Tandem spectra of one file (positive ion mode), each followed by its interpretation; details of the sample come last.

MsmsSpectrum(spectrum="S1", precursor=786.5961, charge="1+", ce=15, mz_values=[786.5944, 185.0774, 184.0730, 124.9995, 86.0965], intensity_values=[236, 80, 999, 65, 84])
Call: Lipid: PC 36:2 (C44H84NO8P, [M+H]+). Only the total of carbons and double bonds is known. RT = 9.4 min.
Assigned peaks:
  86.0965 C5H12N+
  124.9995 C2H6O4P+
  184.0730 C5H15NO4P+
  786.5944 precursor

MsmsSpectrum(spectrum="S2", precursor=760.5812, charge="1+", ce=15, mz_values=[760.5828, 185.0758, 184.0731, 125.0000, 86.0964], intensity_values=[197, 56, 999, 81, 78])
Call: Level 3: PC 34:1 | C42H82NO8P | [M+H]+. RT = 9.5 min.
Assigned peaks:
  86.0964 C5H12N+
  125.0000 C2H6O4P+
  184.0731 C5H15NO4P+
  760.5828 precursor

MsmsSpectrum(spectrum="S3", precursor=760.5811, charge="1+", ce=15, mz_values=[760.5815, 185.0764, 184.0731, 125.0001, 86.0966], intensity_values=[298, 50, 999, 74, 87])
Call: phosphatidylcholine; PC 34:1; C42H82NO8P; [M+H]+. RT = 9.6 min.
Assigned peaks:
  86.0966 C5H12N+
  125.0001 C2H6O4P+
  184.0731 C5H15NO4P+
  760.5815 precursor

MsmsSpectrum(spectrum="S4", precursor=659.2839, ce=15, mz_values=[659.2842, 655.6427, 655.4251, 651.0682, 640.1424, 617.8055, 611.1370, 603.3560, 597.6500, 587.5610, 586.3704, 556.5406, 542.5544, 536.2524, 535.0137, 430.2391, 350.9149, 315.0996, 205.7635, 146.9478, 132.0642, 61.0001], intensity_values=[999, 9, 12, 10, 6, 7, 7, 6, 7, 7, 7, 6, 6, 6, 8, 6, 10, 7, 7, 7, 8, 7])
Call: Unassigned. RT = 9.7 min

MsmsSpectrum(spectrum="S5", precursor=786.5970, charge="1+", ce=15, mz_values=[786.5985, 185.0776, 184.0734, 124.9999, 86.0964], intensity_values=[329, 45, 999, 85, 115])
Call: phosphatidylcholine; PC 36:2; C44H84NO8P; [M+H]+. RT = 9.7 min.
Assigned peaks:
  86.0964 C5H12N+
  124.9999 C2H6O4P+
  184.0734 C5H15NO4P+
  786.5985 precursor

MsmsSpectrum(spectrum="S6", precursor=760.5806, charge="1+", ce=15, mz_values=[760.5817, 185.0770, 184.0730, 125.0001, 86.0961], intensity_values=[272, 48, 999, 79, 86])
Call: Level 3: PC 34:1 | C42H82NO8P | [M+H]+. Only the total of carbons and double bonds is known. RT = 9.8 min.
Assigned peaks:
  86.0961 C5H12N+
  125.0001 C2H6O4P+
  184.0730 C5H15NO4P+
  760.5817 precursor

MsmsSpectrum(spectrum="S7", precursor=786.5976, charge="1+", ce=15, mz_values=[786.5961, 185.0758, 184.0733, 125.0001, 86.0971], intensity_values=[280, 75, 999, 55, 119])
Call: Lipid: PC 36:2 (C44H84NO8P, [M+H]+). Only the total of carbons and double bonds is known. RT = 9.8 min.
Assigned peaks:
  86.0971 C5H12N+
  125.0001 C2H6O4P+
  184.0733 C5H15NO4P+
  786.5961 precursor

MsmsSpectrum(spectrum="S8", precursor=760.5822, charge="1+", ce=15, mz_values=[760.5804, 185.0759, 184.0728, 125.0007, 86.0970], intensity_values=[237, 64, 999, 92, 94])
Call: PC 34:1, C42H82NO8P, [M+H]+; phosphatidylcholine by its class-specific fragments. RT = 9.9 min.
Assigned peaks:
  86.0970 C5H12N+
  125.0007 C2H6O4P+
  184.0728 C5H15NO4P+
  760.5804 precursor

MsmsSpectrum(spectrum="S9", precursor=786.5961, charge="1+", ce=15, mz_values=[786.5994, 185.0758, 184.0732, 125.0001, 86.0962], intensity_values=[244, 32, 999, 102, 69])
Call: PC 36:2, C44H84NO8P, [M+H]+; phosphatidylcholine by its class-specific fragments. Sum composition; the individual chains are not resolved. RT = 10.0 min.
Assigned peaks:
  86.0962 C5H12N+
  125.0001 C2H6O4P+
  184.0732 C5H15NO4P+
  786.5994 precursor

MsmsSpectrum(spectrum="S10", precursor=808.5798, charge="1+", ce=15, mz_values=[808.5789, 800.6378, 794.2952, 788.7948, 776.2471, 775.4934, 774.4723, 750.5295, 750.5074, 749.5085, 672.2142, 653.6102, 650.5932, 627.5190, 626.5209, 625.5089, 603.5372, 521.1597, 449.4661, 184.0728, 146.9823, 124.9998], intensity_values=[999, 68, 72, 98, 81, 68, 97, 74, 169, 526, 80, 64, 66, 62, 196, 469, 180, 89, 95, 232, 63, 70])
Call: Ion formula C44H84NNaO8P+; adduct and structure open. Class: Glycerophospholipids. Estimated probability 0.92. RT = 10.0 min.
Assigned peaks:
  146.9823 C2H5NaO4P+
  749.5085 C41H75NaO8P+ (loss of C3H9N)
  750.5074 C40H74NNaO8P+ (loss of C4H10)
  808.5789 precursor

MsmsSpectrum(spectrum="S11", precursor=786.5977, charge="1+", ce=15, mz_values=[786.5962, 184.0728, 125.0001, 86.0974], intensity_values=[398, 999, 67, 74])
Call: Lipid: PC 36:2 (C44H84NO8P, [M+H]+). RT = 10.1 min.
Assigned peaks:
  86.0974 C5H12N+
  125.0001 C2H6O4P+
  184.0728 C5H15NO4P+
  786.5962 precursor

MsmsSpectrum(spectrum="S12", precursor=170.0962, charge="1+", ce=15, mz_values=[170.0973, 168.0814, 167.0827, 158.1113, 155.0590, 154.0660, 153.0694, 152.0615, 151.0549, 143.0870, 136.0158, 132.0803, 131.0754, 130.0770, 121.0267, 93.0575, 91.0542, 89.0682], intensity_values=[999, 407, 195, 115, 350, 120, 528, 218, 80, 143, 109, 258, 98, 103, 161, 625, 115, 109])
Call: Ion formula C12H12N+; adduct and structure open. Estimated probability 0.99. RT = 10.3 min.
Assigned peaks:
  91.0542 C7H7+ (loss of C5H5N)
  93.0575 C6H7N+•
  130.0770 C10H10+•
  132.0803 C9H10N+ (loss of C3H2)
  152.0615 C12H8+•
  153.0694 C12H9+ (loss of NH3)
  154.0660 C11H8N+ (loss of CH4)
  170.0973 precursor

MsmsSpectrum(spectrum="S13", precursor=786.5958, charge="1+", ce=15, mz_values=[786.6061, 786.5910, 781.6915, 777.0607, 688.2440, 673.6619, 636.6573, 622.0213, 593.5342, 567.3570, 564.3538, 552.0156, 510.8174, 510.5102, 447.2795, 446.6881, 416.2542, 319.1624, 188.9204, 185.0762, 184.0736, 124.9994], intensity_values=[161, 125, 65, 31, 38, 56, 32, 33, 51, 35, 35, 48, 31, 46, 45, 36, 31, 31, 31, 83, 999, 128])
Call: Ion formula C44H85NO8P+; adduct and structure open. Class: Glycerophospholipids. Estimated probability 0.98. RT = 10.5 min.
Assigned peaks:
  124.9994 C2H6O4P+
  184.0736 C5H15NO4P+
  593.5342 C41H69O2+
  786.6061 precursor

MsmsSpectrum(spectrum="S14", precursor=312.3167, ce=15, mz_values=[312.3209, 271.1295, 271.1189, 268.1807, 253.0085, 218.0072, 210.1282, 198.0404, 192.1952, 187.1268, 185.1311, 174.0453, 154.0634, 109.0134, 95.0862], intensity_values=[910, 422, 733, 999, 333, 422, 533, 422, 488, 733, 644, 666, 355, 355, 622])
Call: Not annotated. RT = 10.6 min

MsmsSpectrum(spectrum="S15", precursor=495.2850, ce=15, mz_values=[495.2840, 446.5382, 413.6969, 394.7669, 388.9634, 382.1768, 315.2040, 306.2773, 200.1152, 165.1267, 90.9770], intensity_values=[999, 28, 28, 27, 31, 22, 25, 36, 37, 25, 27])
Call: No confident match or formula. RT = 10.6 min

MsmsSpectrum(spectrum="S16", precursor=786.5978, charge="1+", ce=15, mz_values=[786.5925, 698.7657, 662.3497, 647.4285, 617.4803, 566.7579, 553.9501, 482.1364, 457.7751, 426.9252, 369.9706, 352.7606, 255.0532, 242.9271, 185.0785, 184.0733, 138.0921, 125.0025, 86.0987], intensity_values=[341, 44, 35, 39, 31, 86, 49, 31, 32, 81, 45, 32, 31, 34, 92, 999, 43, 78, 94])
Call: Level 3: PC 36:2 | C44H84NO8P | [M+H]+. Only the total of carbons and double bonds is known. RT = 10.7 min.
Assigned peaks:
  138.0921 C8H12NO+
  184.0733 C5H15NO4P+

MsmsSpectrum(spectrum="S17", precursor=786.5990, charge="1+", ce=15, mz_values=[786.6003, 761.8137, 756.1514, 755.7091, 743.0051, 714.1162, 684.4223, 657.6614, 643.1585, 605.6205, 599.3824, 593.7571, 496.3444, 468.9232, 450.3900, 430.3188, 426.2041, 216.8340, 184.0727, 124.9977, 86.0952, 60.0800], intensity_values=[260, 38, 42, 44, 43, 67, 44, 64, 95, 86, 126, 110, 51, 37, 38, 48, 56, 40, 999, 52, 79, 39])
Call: Ion formula C44H85NO8P+; adduct and structure open. Class: Glycerophospholipids. Estimated probability 0.98. RT = 10.8 min.
Assigned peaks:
  184.0727 C5H15NO4P+
  605.6205 C41H81O2+
  786.6003 precursor

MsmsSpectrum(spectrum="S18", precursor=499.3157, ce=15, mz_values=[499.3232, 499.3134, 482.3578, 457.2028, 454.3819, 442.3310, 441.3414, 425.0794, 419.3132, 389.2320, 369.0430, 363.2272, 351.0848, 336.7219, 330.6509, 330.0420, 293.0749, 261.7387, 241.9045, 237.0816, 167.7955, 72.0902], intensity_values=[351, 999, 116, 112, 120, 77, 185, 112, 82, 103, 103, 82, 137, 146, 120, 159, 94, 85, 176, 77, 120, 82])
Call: No confident match or formula. RT = 10.9 min

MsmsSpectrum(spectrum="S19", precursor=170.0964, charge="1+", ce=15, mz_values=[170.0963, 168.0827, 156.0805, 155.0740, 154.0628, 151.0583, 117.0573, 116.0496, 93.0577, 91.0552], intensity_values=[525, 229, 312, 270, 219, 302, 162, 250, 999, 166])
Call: Ion formula C12H12N+; adduct and structure open. Estimated probability 1.00. RT = 11.1 min.
Assigned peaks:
  91.0552 C7H7+ (loss of C5H5N)
  93.0577 C6H7N+•
  116.0496 C8H6N+ (loss of C4H6)
  117.0573 C8H7N+•
  155.0740 C11H9N+•
  156.0805 C11H10N+ (loss of CH2)
  170.0963 precursor

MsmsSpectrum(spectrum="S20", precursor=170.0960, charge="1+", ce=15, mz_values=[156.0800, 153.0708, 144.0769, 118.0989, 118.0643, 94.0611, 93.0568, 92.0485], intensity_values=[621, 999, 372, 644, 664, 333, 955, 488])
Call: Ion formula C12H12N+; adduct and structure open. Class: Benzene and substituted derivatives. Estimated probability 1.00. RT = 12.1 min.
Assigned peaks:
  92.0485 C6H6N+ (loss of C6H6)
  93.0568 C6H7N+•
  118.0643 C8H8N+ (loss of C4H4)
  153.0708 C12H9+ (loss of NH3)
  156.0800 C11H10N+ (loss of CH2)

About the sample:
MS platform: Waters SYNAPT G2-S
